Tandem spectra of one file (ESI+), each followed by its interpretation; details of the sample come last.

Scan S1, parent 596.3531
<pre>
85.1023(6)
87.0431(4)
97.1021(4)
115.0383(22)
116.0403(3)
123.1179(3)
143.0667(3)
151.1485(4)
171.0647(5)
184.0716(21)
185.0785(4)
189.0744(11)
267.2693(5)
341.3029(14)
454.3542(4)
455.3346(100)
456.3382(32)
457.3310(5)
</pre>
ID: Ion formula C28H55NO10P+; adduct and structure open. Likely class: Glycerophospholipids. Confidence 0.98. Retention time: 451 s.

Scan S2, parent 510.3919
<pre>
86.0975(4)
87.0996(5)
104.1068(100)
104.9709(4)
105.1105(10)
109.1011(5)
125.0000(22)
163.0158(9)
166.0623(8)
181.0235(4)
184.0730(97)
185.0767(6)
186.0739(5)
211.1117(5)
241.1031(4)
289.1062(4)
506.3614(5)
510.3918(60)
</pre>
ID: Tentative: LPC O-18:0 (C26H56NO6P, [M+H]+). The spectrum gives chain length, not branching or attachment site. Belongs to ether lysophosphatidylcholine. Retention time: 458 s.

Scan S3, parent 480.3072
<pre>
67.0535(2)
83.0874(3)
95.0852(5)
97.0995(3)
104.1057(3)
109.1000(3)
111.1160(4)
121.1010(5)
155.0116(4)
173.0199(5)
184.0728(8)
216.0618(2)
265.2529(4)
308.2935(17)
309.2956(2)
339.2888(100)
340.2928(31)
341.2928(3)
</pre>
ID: Ion formula C23H47NO7P+; adduct and structure open. Likely class: Glycerophospholipids. Confidence 1.00. Retention time: 406 s.

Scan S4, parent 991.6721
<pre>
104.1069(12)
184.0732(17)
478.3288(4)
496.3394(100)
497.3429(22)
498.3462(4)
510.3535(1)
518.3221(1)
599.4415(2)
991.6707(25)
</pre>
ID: Ion formula C48H101N2O14P2+; adduct and structure open. Likely class: Glycerophospholipids. Confidence 0.98. Retention time: 397 s.

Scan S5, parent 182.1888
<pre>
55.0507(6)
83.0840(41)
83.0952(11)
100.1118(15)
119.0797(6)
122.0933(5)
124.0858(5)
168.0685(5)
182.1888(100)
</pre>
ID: Ion formula C12H24N+; adduct and structure open. Likely class: Organonitrogen compounds. Confidence 0.96. Retention time: 756 s.

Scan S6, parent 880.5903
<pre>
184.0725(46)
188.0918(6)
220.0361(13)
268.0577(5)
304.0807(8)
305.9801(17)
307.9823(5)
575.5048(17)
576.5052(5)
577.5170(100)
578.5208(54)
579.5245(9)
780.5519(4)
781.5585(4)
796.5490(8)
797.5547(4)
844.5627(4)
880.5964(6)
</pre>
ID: Ion C45H87NO13P+, likely [M+H]+ of C45H86NO13P; structure open. Likely class: Glycerophospholipids. Confidence 0.96. Retention time: 507 s.
Chance of each structure for C45H86NO13P [M+H]+: CCCCCCCCC=CCCCCCCCC(=O)OC(COC(=O)CCCCCCCCCCCCCCC)COP(=O)(O)OCCNCC1(O)OCC(O)C(O)C1O 0.30 | CCCCCCCCC=CCCCCCCCC(=O)OCC(COP(=O)(O)OCCNCC1(O)OCC(O)C(O)C1O)OC(=O)CCCCCCCCCCCCCCC (in silico) 0.03 | not listed 0.67

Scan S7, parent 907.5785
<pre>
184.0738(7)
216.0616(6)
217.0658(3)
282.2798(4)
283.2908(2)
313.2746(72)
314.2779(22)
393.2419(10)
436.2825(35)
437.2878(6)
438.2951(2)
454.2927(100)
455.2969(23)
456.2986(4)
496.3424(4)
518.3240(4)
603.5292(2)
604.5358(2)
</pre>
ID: Ion formula C42H89N2O14P2+; adduct and structure open. Likely class: Glycerophospholipids. Confidence 1.00. Retention time: 396 s.

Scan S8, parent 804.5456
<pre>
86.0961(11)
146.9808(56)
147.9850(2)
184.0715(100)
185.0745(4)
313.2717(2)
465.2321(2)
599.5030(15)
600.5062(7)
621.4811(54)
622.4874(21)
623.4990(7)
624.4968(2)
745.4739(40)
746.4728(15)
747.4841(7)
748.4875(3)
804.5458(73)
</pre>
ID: Ion formula C44H80NNaO8P+; adduct and structure open. Likely class: Glycerophospholipids. Confidence 0.98. Retention time: 582 s.

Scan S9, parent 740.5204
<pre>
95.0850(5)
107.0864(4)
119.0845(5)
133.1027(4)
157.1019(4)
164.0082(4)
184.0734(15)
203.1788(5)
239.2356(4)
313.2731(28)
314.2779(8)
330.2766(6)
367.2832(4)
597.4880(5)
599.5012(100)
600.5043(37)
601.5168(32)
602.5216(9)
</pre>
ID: Ion formula C41H75NO8P+; adduct and structure open. Likely class: Glycerophospholipids. Confidence 1.00. Retention time: 535 s.

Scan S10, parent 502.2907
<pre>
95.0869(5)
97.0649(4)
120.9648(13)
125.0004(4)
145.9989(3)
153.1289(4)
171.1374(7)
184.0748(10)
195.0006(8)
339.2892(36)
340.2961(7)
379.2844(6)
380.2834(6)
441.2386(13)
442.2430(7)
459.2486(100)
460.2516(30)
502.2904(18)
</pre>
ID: C23H46NO7P, [M+Na]+: LPE 18:1 or an isomer (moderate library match). Double-bond position and branching are not determined. Class: lysophosphatidylethanolamine. Retention time: 406 s.

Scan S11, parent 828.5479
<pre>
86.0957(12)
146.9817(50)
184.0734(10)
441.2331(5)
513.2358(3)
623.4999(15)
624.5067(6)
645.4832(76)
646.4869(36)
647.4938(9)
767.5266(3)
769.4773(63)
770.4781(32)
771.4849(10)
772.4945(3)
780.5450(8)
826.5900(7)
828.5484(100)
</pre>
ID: Ion formula C46H80NNaO8P+; adduct and structure open. Likely class: Glycerophospholipids. Confidence 0.98. Retention time: 769 s.

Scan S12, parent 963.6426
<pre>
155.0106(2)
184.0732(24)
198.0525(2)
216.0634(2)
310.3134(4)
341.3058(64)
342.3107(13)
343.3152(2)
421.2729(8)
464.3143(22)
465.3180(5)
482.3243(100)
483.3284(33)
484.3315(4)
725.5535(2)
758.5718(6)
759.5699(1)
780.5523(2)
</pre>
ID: Ion formula C46H97N2O14P2+; adduct and structure open. Likely class: Glycerophospholipids. Confidence 0.95. Retention time: 438 s.

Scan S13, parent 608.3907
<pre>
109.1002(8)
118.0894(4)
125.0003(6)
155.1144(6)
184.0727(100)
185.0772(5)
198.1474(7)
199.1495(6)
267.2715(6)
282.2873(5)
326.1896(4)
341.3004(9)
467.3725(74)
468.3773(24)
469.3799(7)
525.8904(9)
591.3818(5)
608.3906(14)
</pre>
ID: Ion formula C30H59NO9P+; adduct and structure open. Likely class: Glycerophospholipids. Confidence 0.95. Retention time: 469 s.

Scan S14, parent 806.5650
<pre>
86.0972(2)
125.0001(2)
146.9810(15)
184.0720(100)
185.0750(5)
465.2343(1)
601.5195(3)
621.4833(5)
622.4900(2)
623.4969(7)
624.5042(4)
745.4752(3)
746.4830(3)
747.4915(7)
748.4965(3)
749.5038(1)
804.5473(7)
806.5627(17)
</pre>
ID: Ion C46H81NO8P+, likely [M+H]+ of C46H80NO8P; structure open. Likely class: Glycerophospholipids. Confidence 0.94. Retention time: 544 s.

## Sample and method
Mass spectrometer: impact
Preparation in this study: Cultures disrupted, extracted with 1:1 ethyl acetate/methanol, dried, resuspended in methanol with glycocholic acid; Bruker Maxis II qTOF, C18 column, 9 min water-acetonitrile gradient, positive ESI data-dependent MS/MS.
Setting: static 24-well plate, 37 C
Medium: ASMDM artificial sputum medium
Time: 72 h
Run type: medium control
Title: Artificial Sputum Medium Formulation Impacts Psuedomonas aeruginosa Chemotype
Tags: artificial sputum medium, ASM, Biofilm
Repository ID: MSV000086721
